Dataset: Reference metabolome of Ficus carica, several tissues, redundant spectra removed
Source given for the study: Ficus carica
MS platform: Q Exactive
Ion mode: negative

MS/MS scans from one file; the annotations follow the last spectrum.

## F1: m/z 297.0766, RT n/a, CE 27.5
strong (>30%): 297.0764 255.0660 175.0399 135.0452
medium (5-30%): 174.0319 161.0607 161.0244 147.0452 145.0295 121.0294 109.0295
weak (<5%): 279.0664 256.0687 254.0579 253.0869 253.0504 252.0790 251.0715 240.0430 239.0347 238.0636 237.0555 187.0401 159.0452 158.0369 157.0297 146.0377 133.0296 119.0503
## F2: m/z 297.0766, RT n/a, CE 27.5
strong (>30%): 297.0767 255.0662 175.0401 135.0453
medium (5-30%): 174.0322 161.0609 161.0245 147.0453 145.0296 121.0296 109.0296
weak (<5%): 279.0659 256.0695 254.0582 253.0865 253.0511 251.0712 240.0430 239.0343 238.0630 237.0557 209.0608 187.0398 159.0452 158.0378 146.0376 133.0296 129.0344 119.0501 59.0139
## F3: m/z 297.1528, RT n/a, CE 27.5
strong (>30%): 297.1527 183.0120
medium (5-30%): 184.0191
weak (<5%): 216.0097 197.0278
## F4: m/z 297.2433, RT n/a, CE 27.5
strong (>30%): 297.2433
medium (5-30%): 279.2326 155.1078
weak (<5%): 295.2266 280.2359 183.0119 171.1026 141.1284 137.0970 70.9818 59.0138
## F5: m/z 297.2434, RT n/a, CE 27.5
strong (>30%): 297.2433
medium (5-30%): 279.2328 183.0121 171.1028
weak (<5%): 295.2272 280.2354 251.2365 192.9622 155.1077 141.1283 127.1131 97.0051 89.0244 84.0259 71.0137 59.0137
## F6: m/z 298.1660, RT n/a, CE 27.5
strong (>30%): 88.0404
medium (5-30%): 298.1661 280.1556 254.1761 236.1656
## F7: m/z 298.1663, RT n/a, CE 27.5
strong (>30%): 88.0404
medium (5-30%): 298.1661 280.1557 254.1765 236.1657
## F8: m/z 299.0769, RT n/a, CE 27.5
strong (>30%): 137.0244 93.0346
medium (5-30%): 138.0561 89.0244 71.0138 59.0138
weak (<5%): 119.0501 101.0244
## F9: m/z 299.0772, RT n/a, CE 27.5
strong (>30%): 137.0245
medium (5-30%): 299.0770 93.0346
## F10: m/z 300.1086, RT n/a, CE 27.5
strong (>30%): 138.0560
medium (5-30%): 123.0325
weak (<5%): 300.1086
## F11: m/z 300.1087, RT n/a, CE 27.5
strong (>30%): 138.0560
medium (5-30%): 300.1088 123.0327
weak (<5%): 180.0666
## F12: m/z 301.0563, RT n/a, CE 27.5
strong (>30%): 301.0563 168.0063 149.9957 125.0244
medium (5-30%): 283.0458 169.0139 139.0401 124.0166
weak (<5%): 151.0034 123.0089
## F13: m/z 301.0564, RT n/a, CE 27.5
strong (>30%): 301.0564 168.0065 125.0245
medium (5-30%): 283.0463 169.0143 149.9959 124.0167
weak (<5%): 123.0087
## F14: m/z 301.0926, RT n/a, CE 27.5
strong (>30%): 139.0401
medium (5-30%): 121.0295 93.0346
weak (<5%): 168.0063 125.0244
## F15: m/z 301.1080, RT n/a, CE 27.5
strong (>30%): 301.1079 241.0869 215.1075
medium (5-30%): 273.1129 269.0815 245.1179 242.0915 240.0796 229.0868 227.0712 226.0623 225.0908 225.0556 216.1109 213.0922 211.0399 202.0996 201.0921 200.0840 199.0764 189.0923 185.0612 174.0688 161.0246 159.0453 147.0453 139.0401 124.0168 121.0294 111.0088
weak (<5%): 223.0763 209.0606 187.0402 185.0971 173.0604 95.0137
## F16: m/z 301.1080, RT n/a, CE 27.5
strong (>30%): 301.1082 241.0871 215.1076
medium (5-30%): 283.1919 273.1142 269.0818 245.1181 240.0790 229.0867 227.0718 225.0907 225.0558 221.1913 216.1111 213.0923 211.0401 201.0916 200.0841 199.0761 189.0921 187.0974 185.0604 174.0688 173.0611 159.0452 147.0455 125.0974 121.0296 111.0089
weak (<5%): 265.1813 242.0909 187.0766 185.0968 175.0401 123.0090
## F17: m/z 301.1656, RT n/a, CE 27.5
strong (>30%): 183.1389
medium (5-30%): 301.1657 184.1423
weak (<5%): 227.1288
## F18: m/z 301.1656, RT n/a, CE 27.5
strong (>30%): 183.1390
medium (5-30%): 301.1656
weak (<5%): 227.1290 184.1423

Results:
F1 (297.0766): The ion is C17H13O5-. Estimated probability 1.00.
Fragment ions: m/z 297.0764 precursor; m/z 279.0664 C17H11O4- loss of H2O; m/z 255.0660 C15H11O4- loss of C2H2O; m/z 253.0869 C16H13O3- loss of CO2; m/z 253.0504 C15H9O4- loss of C2H4O; m/z 251.0715 C16H11O3- loss of CH2O2; m/z 237.0555 C15H9O3- loss of C2H4O2; m/z 187.0401 C11H7O3-; m/z 175.0399 C10H7O3-; m/z 174.0319 C10H6O3-•; m/z 161.0607 C10H9O2-; m/z 161.0244 C9H5O3-; m/z 159.0452 C10H7O2-; m/z 147.0452 C9H7O2-; m/z 145.0295 C9H5O2-; m/z 135.0452 C8H7O2-; m/z 133.0296 C8H5O2-; m/z 121.0294 C7H5O2-; m/z 119.0503 C8H7O-; m/z 109.0295 C6H5O2-
F2 (297.0766): The ion is C17H13O5-.
Fragment ions: m/z 297.0767 precursor; m/z 279.0659 C17H11O4- loss of H2O; m/z 255.0662 C15H11O4- loss of C2H2O; m/z 253.0865 C16H13O3- loss of CO2; m/z 253.0511 C15H9O4- loss of C2H4O; m/z 251.0712 C16H11O3- loss of CH2O2; m/z 237.0557 C15H9O3- loss of C2H4O2; m/z 209.0608 C14H9O2- loss of C3H4O3; m/z 187.0398 C11H7O3-; m/z 175.0401 C10H7O3-; m/z 174.0322 C10H6O3-•; m/z 161.0609 C10H9O2-; m/z 161.0245 C9H5O3-; m/z 159.0452 C10H7O2-; m/z 147.0453 C9H7O2-; m/z 145.0296 C9H5O2-; m/z 135.0453 C8H7O2-; m/z 133.0296 C8H5O2-; m/z 129.0344 C9H5O-; m/z 121.0296 C7H5O2-; m/z 119.0501 C8H7O-; m/z 109.0296 C6H5O2-; m/z 59.0139 C2H3O2-
F3 (297.1528): Ion C16H25O3S-, likely [M-H]- of C16H26O3S; structure open. Likely class: Benzene and substituted derivatives.
Chance of each structure for C16H26O3S [M-H]-: 4-decan-3-ylbenzenesulfonic acid, CCCCCCCC(CC)c1ccc(S(=O)(=O)O)cc1: 0.19; 4-decan-2-ylbenzenesulfonic acid, CCCCCCCCC(C)c1ccc(S(=O)(=O)O)cc1: 0.07; 4-decylbenzenesulfonic acid, CCCCCCCCCCc1ccc(S(=O)(=O)O)cc1: 0.05; 4-decan-5-ylbenzenesulfonic acid, CCCCCC(CCCC)c1ccc(S(=O)(=O)O)cc1: 0.04; C10-LAS, CCCCCCC(CCC)c1ccc(S(=O)(=O)O)cc1: 0.04; none of these: 0.61
Fragment ions: m/z 297.1527 precursor; m/z 197.0278 C9H9O3S-; m/z 183.0120 C8H7O3S-
F4 (297.2433): The ion is C18H33O3-. Likely class: Fatty Acyls. Estimated probability 1.00.
Fragment ions: m/z 297.2433 precursor; m/z 279.2326 C18H31O2- loss of H2O; m/z 171.1026 C9H15O3-; m/z 155.1078 C9H15O2-; m/z 141.1284 C9H17O-; m/z 137.0970 C9H13O-; m/z 59.0138 C2H3O2-
F5 (297.2434): The ion is C18H33O3-. Likely class: Fatty Acyls. Estimated probability 1.00.
Fragment ions: m/z 297.2433 precursor; m/z 279.2328 C18H31O2- loss of H2O; m/z 171.1028 C9H15O3-; m/z 155.1077 C9H15O2-; m/z 141.1283 C9H17O-; m/z 127.1131 C8H15O-; m/z 89.0244 C3H5O3-; m/z 71.0137 C3H3O2-; m/z 59.0137 C2H3O2-
F6 (298.1660): Ion C15H24NO5-, likely [M-H]- of C15H25NO5; structure open. Likely class: Carboxylic acids and derivatives. Estimated probability 0.99.
Chance of each structure for C15H25NO5 [M-H]-: CC(NC(=O)CCCCCCCC1CCC(=O)O1)C(=O)O (in silico): 0.13; none of these: 0.87
Fragment ions: m/z 298.1661 precursor; m/z 280.1556 C15H22NO4- loss of H2O; m/z 254.1761 C14H24NO3- loss of CO2; m/z 236.1656 C14H22NO2- loss of CH2O3; m/z 88.0404 C3H6NO2-
F7 (298.1663): Ion C15H24NO5-, likely [M-H]- of C15H25NO5; structure open. Likely class: Carboxylic acids and derivatives.
Chance of each structure for C15H25NO5 [M-H]-: CC(NC(=O)CCCCCCCC1CCC(=O)O1)C(=O)O (in silico): 0.13; none of these: 0.87
Fragment ions: m/z 298.1661 precursor; m/z 280.1557 C15H22NO4- loss of H2O; m/z 254.1765 C14H24NO3- loss of CO2; m/z 236.1657 C14H22NO2- loss of CH2O3; m/z 88.0404 C3H6NO2-
F8 (299.0769): Ion C13H15O8-, likely [M-H]- of C13H16O8; structure open. Likely class: Organooxygen compounds.
Chance of each structure for C13H16O8 [M-H]-: Benzoic acid + 1O, O-Hex, O=C(O)c1ccc(OC2OC(CO)C(O)C(O)C2O)cc1: 0.15; none of these: 0.85
Fragment ions: m/z 137.0244 C7H5O3-; m/z 119.0501 C8H7O-; m/z 101.0244 C4H5O3-; m/z 93.0346 C6H5O-; m/z 89.0244 C3H5O3-; m/z 71.0138 C3H3O2-; m/z 59.0138 C2H3O2-
F9 (299.0772): Ion C13H15O8-, likely [M-H]- of C13H16O8; structure open. Estimated probability 0.99.
Fragment ions: m/z 299.0770 precursor; m/z 137.0245 C7H5O3-; m/z 93.0346 C6H5O-
F10 (300.1086): The ion is C13H18NO7-.
Fragment ions: m/z 300.1086 precursor; m/z 138.0560 C7H8NO2-; m/z 123.0325 C6H5NO2-•
F11 (300.1087): The ion is C13H18NO7-.
Fragment ions: m/z 300.1088 precursor; m/z 180.0666 C9H10NO3-; m/z 138.0560 C7H8NO2-
F12 (301.0563): Ion C12H13O9-, likely [M-H]- of C12H14O9; structure open. Estimated probability 0.99.
Fragment ions: m/z 301.0563 precursor; m/z 283.0458 C12H11O8- loss of H2O; m/z 169.0139 C7H5O5-; m/z 168.0063 C7H4O5-•; m/z 139.0401 C7H7O3-; m/z 125.0244 C6H5O3-; m/z 124.0166 C6H4O3-•
F13 (301.0564): Ion C12H13O9-, likely [M-H]- of C12H14O9; structure open.
Fragment ions: m/z 301.0564 precursor; m/z 283.0463 C12H11O8- loss of H2O; m/z 169.0143 C7H5O5-; m/z 168.0065 C7H4O5-•; m/z 125.0245 C6H5O3-; m/z 124.0167 C6H4O3-•
F14 (301.0926): Ion C13H17O8-, likely [M-H]- of C13H18O8; structure open. Likely class: Organooxygen compounds.
Chance of each structure for C13H18O8 [M-H]-: Calleryanin, OCc1ccc(OC2OC(CO)C(O)C(O)C2O)c(O)c1: 0.07; OCc1ccc(O)c(OC2OC(CO)C(O)C(O)C2O)c1 (in silico): 0.03; none of these: 0.90
Fragment ions: m/z 139.0401 C7H7O3-; m/z 125.0244 C6H5O3-; m/z 121.0295 C7H5O2-; m/z 93.0346 C6H5O-
F15 (301.1080): The ion is C17H17O5-.
Fragment ions: m/z 301.1079 precursor; m/z 273.1129 C16H17O4- loss of CO; m/z 269.0815 C16H13O4- loss of CH4O; m/z 245.1179 C15H17O3- loss of C2O2; m/z 241.0869 C15H13O3- loss of C2H4O2; m/z 229.0868 C14H13O3- loss of C3H4O2; m/z 227.0712 C14H11O3- loss of C3H6O2; m/z 225.0556 C14H9O3- loss of C3H8O2; m/z 223.0763 C15H11O2- loss of C2H6O3; m/z 215.1075 C14H15O2- loss of C3H2O3; m/z 213.0922 C14H13O2- loss of C3H4O3; m/z 211.0399 C13H7O3- loss of C4H10O2; m/z 209.0606 C14H9O2- loss of C3H8O3; m/z 201.0921 C13H13O2-; m/z 200.0840 C13H12O2-•; m/z 199.0764 C13H11O2-; m/z 189.0923 C12H13O2-; m/z 187.0402 C11H7O3-; m/z 185.0971 C13H13O-; m/z 185.0612 C12H9O2-; m/z 173.0604 C11H9O2-; m/z 161.0246 C9H5O3-; m/z 159.0453 C10H7O2-; m/z 147.0453 C9H7O2-; m/z 139.0401 C7H7O3-; m/z 121.0294 C7H5O2-; m/z 111.0088 C5H3O3-; m/z 95.0137 C5H3O2-
F16 (301.1080): The ion is C17H17O5-. Estimated probability 1.00.
Fragment ions: m/z 301.1082 precursor; m/z 273.1142 C16H17O4- loss of CO; m/z 269.0818 C16H13O4- loss of CH4O; m/z 245.1181 C15H17O3- loss of C2O2; m/z 241.0871 C15H13O3- loss of C2H4O2; m/z 229.0867 C14H13O3- loss of C3H4O2; m/z 227.0718 C14H11O3- loss of C3H6O2; m/z 225.0558 C14H9O3- loss of C3H8O2; m/z 215.1076 C14H15O2- loss of C3H2O3; m/z 213.0923 C14H13O2- loss of C3H4O3; m/z 211.0401 C13H7O3- loss of C4H10O2; m/z 201.0916 C13H13O2-; m/z 200.0841 C13H12O2-•; m/z 199.0761 C13H11O2-; m/z 189.0921 C12H13O2-; m/z 187.0766 C12H11O2-; m/z 185.0968 C13H13O-; m/z 185.0604 C12H9O2-; m/z 175.0401 C10H7O3-; m/z 173.0611 C11H9O2-; m/z 159.0452 C10H7O2-; m/z 147.0455 C9H7O2-; m/z 121.0296 C7H5O2-; m/z 111.0089 C5H3O3-
F17 (301.1656): Ion C15H25O6-, likely [M-H]- of C15H26O6; structure open. Estimated probability 0.99.
Fragment ions: m/z 301.1657 precursor; m/z 227.1288 C12H19O4- loss of C3H6O2; m/z 183.1389 C11H19O2-
F18 (301.1656): Ion C15H25O6-, likely [M-H]- of C15H26O6; structure open.
Fragment ions: m/z 301.1656 precursor; m/z 227.1290 C12H19O4- loss of C3H6O2; m/z 183.1390 C11H19O2-
